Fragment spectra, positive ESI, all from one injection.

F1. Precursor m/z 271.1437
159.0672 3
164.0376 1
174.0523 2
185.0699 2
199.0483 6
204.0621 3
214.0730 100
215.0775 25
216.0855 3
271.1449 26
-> [M+H]+ of Quinolactacin A (C16H18N2O2); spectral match. CCC(C)C1NC(=O)c2c1n(C)c1ccccc1c2=O Regioisomers cannot be ruled out by MS2. It comes off at 3.4 min.
Peaks: 214.0730 = C12H10N2O2+•; 271.1449 = precursor

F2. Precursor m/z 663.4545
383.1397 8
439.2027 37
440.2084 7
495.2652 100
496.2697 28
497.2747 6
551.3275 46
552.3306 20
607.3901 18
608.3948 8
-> [M+H]+ of Tris(2,4-di-tert-butylphenyl)phosphate (C42H63O4P); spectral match. CC(C)(C)c1ccc(OP(=O)(Oc2ccc(C(C)(C)C)cc2C(C)(C)C)Oc2ccc(C(C)(C)C)cc2C(C)(C)C)c(C(C)(C)C)c1. It comes off at 10.2 min.
Peaks: 383.1397 = C22H24O4P+; 439.2027 = C26H32O4P+; 495.2652 = C30H40O4P+; 551.3275 = C34H48O4P+; 607.3901 = C38H56O4P+ loss of C4H8

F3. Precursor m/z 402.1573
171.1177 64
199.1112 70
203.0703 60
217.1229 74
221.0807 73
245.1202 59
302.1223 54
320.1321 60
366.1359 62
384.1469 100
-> Ion C18H28NO7S+, likely [M+H]+ of C18H27NO7S; structure open. It comes off at 2.9 min.
Peaks: 171.1177 = C13H15+; 199.1112 = C14H15O+; 203.0703 = C12H11O3+; 217.1229 = C14H17O2+; 221.0807 = C12H13O4+; 245.1202 = C12H21O3S+; 320.1321 = C17H22NO3S+ loss of CH6O4; 366.1359 = C18H24NO5S+ loss of 2 H2O; 384.1469 = C18H26NO6S+ loss of H2O

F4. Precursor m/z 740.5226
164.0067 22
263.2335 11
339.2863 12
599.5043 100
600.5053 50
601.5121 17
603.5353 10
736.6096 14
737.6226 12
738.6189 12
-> Composition C41H75NO8P+; not identified further. It comes off at 12.2 min.
Peaks: 599.5043 = C39H67O4+; 603.5353 = C39H71O4+

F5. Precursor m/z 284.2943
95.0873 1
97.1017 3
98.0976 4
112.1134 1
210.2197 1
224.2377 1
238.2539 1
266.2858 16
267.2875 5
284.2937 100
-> Ion C18H38NO+, likely [M+H]+ of C18H37NO; structure open. It comes off at 8.5 min.
Possible structures for C18H37NO [M+H]+ (probability): 32% N-octadecylidenehydroxylamine, CCCCCCCCCCCCCCCCCC=NO; 13% N-octadecan-2-ylidenehydroxylamine, CCCCCCCCCCCCCCCCC(C)=NO; 55% something else
Peaks: 97.1017 = C7H13+; 224.2377 = C15H30N+ loss of C3H8O; 238.2539 = C16H32N+ loss of C2H6O; 266.2858 = C18H36N+ loss of H2O; 284.2937 = precursor

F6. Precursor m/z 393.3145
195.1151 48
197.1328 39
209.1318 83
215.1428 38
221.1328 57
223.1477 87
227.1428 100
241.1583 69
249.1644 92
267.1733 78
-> Ion formula probably C28H41O+. It comes off at 7.6 min.
Peaks: 197.1328 = C15H17+; 209.1318 = C16H17+; 215.1428 = C15H19O+; 221.1328 = C17H17+; 223.1477 = C17H19+; 227.1428 = C16H19O+; 241.1583 = C17H21O+; 249.1644 = C19H21+; 267.1733 = C19H23O+

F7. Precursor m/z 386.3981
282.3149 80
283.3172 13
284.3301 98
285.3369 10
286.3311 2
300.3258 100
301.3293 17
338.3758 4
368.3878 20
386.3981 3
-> Ion C24H52NO2+, likely [M+H]+ of C24H51NO2; structure open. It comes off at 9.4 min.
Peaks: 282.3149 = C19H40N+; 284.3301 = C19H42N+; 300.3258 = C19H42NO+ loss of C5H10O; 368.3878 = C24H50NO+ loss of H2O; 386.3981 = precursor

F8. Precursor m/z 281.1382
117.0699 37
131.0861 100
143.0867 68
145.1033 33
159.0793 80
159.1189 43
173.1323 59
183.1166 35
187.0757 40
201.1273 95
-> Ion C15H21O5+, likely [M+H]+ of C15H20O5; structure open. It comes off at 4.0 min.
Peaks: 117.0699 = C9H9+; 131.0861 = C10H11+; 143.0867 = C11H11+; 173.1323 = C13H17+; 183.1166 = C14H15+ loss of CH6O5; 187.0757 = C12H11O2+ loss of C3H10O3; 201.1273 = C14H17O+ loss of CH4O4

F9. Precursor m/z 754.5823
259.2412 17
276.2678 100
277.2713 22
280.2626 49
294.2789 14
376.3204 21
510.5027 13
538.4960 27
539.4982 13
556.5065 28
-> Ion C43H80NO9+, likely [M+H]+ of C43H79NO9; structure open. It comes off at 9.0 min.
Peaks: 259.2412 = C19H31+; 276.2678 = C19H34N+; 280.2626 = C18H34NO+; 294.2789 = C19H36NO+; 376.3204 = C24H42NO2+; 510.5027 = C36H64N+

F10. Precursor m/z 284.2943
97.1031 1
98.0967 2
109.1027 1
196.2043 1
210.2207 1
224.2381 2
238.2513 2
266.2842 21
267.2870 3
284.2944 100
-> Ion C18H38NO+, likely [M+H]+ of C18H37NO; structure open. It comes off at 8.4 min.
Possible structures for C18H37NO [M+H]+ (probability): 32% N-octadecylidenehydroxylamine, CCCCCCCCCCCCCCCCCC=NO; 13% N-octadecan-2-ylidenehydroxylamine, CCCCCCCCCCCCCCCCC(C)=NO; 55% something else
Peaks: 98.0967 = C6H12N+; 224.2381 = C15H30N+ loss of C3H8O; 266.2842 = C18H36N+ loss of H2O; 284.2944 = precursor

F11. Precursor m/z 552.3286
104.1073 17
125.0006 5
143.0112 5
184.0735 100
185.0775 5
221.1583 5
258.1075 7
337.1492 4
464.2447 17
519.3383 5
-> Composition C26H51NO9P+; not identified further. It comes off at 5.0 min.
Peaks: 104.1073 = C5H14NO+; 125.0006 = C2H6O4P+; 143.0112 = C2H8O5P+; 184.0735 = C5H15NO4P+

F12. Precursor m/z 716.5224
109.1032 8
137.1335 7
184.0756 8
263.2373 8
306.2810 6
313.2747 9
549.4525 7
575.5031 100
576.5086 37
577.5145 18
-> Composition C39H75NO8P+; not identified further. It comes off at 8.7 min.
Peaks: 137.1335 = C10H17+; 184.0756 = C12H10NO+; 263.2373 = C18H31O+; 306.2810 = C20H36NO+; 313.2747 = C19H37O3+; 549.4525 = C34H61O5+; 575.5031 = C37H67O4+

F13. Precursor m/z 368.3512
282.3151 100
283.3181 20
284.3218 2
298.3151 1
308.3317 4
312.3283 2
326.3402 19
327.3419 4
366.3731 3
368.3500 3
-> Composition C23H46NO2+; not identified further. It comes off at 9.1 min.
Peaks: 282.3151 = C19H40N+ loss of C4H6O2; 368.3500 = precursor

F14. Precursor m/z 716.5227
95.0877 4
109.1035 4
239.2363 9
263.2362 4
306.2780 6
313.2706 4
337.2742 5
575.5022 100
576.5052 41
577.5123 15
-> PE 34:2, C39H74NO8P, [M+H]+; phosphatidylethanolamine by its class-specific fragments. It comes off at 8.0 min.
Peaks: 239.2363 = C16H31O+; 263.2362 = C18H31O+; 306.2780 = C20H36NO+; 337.2742 = C21H37O3+; 575.5022 = C37H67O4+

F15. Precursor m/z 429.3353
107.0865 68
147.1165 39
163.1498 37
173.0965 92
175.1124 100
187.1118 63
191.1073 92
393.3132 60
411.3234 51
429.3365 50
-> Ion C28H45O3+, likely [M+H]+ of C28H44O3; structure open. It comes off at 8.1 min.
Possible structures for C28H44O3 [M+H]+ (probability): 31% Ergosterol peroxide, CC(C)C(C)C=CC(C)C1CCC2C1(C)CCC1C23C=CC2(CC(O)CCC12C)OO3; 9% CC(C)CC=CC(C)C1CCC2C1(C)CCC1C23C=CC2(CC(C)(O)CCC12C)OO3; 4% CC(C)C(C)C=CC(C)C1CCC2(C)C1CCC1C3(C)CCC(O)CC34C=CC12OO4; 56% something else
Peaks: 107.0865 = C8H11+; 147.1165 = C11H15+; 173.0965 = C12H13O+; 175.1124 = C12H15O+; 187.1118 = C13H15O+; 191.1073 = C12H15O2+; 429.3365 = precursor

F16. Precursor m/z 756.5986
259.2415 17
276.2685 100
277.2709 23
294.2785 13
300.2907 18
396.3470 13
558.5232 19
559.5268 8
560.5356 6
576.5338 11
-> Ion C43H82NO9+, likely [M+H]+ of C43H81NO9; structure open. It comes off at 9.2 min.
Peaks: 259.2415 = C19H31+; 276.2685 = C19H34N+; 294.2785 = C19H36NO+; 300.2907 = C18H38NO2+; 396.3470 = C24H46NO3+; 576.5338 = C37H70NO3+

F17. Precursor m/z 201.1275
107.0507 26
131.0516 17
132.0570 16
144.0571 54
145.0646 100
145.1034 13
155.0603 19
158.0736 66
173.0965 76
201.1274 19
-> Composition C14H17O+; not identified further. It comes off at 5.0 min.
Peaks: 132.0570 = C9H8O+•; 144.0571 = C10H8O+•; 145.0646 = C10H9O+ loss of C4H8; 158.0736 = C11H10O+•; 173.0965 = C12H13O+ loss of C2H4; 201.1274 = precursor

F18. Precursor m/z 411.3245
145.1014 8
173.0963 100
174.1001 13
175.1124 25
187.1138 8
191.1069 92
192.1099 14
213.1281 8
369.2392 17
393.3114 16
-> Composition C28H43O2+; not identified further. Class: Steroids and steroid derivatives. It comes off at 7.8 min.
Peaks: 145.1014 = C11H13+; 173.0963 = C12H13O+; 175.1124 = C12H15O+; 191.1069 = C12H15O2+; 213.1281 = C15H17O+

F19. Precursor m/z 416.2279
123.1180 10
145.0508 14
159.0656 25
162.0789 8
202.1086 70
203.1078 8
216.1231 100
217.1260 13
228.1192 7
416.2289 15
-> Ion C20H34NO8+, likely [M+H]+ of C20H33NO8; structure open. It comes off at 2.6 min.
Possible structures for C20H33NO8 [M+H]+ (probability): 17% COC(=O)CCC(=O)OCCN1C(C)(C)CC(OC(=O)CCC(=O)O)CC1(C)C (in silico); 83% something else
Peaks: 159.0656 = C7H11O4+; 202.1086 = C9H16NO4+; 203.1078 = C13H15O2+; 216.1231 = C10H18NO4+; 416.2289 = precursor

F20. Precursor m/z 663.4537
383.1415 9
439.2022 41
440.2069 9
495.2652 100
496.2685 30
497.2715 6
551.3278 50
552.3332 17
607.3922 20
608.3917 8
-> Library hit: Tris(2,4-di-tert-butylphenyl)phosphate; C42H63O4P; [M+H]+; CC(C)(C)c1ccc(OP(=O)(Oc2ccc(C(C)(C)C)cc2C(C)(C)C)Oc2ccc(C(C)(C)C)cc2C(C)(C)C)c(C(C)(C)C)c1. It comes off at 10.2 min.
Peaks: 383.1415 = C22H24O4P+; 439.2022 = C26H32O4P+; 495.2652 = C30H40O4P+; 551.3278 = C34H48O4P+; 607.3922 = C38H56O4P+ loss of C4H8

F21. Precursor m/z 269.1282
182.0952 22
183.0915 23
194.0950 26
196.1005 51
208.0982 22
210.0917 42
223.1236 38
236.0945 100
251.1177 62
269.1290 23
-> Ion C16H17N2O2+, likely [M+H]+ of C16H16N2O2; structure open. It comes off at 2.6 min.
Possible structures for C16H16N2O2 [M+H]+ (probability): 29% Rugulovasine B, CNC1Cc2c[nH]c3cccc(c23)C12C=C(C)C(=O)O2; 8% CC1=CC2(O)c3cccc4[nH]cc(c34)CC2N(C)C1=O; 63% something else
Peaks: 183.0915 = C12H11N2+ loss of C4H6O2; 196.1005 = C13H12N2+•; 210.0917 = C14H12NO+ loss of C2H5NO; 223.1236 = C15H15N2+ loss of CH2O2; 236.0945 = C15H12N2O+•; 251.1177 = C16H15N2O+ loss of H2O; 269.1290 = precursor

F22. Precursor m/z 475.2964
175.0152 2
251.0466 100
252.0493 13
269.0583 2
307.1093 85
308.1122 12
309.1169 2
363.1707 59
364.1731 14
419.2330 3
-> Ion C28H44O4P+, likely [M+H]+ of C28H43O4P; structure open. It comes off at 7.0 min.
Possible structures for C28H43O4P [M+H]+ (probability): 30% bis(2,4-ditert-butylphenyl) hydrogen phosphate, CC(C)(C)c1ccc(OP(=O)(O)Oc2ccc(C(C)(C)C)cc2C(C)(C)C)c(C(C)(C)C)c1; 7% bis(2,6-ditert-butylphenyl) hydrogen phosphate, CC(C)(C)c1cccc(C(C)(C)C)c1OP(=O)(O)Oc1c(C(C)(C)C)cccc1C(C)(C)C; 4% CC(C)(C)CC(C)(C)c1ccc(OP(=O)(O)Oc2ccc(C(C)(C)CC(C)(C)C)cc2)cc1; 3% bis(3,5-ditert-butylphenyl) hydrogen phosphate, CC(C)(C)c1cc(OP(=O)(O)Oc2cc(C(C)(C)C)cc(C(C)(C)C)c2)cc(C(C)(C)C)c1; 56% something else
Peaks: 251.0466 = C12H12O4P+; 307.1093 = C16H20O4P+; 363.1707 = C20H28O4P+

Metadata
Organism or sample type: Trachymyrmex septentrionalis fungus garden with fungus
Mass spectrometer: maXis
Strain: JKS1884
Extract: dichloromethane-methanol 2:1
Method: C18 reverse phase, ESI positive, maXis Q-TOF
Material: fungus garden
Study: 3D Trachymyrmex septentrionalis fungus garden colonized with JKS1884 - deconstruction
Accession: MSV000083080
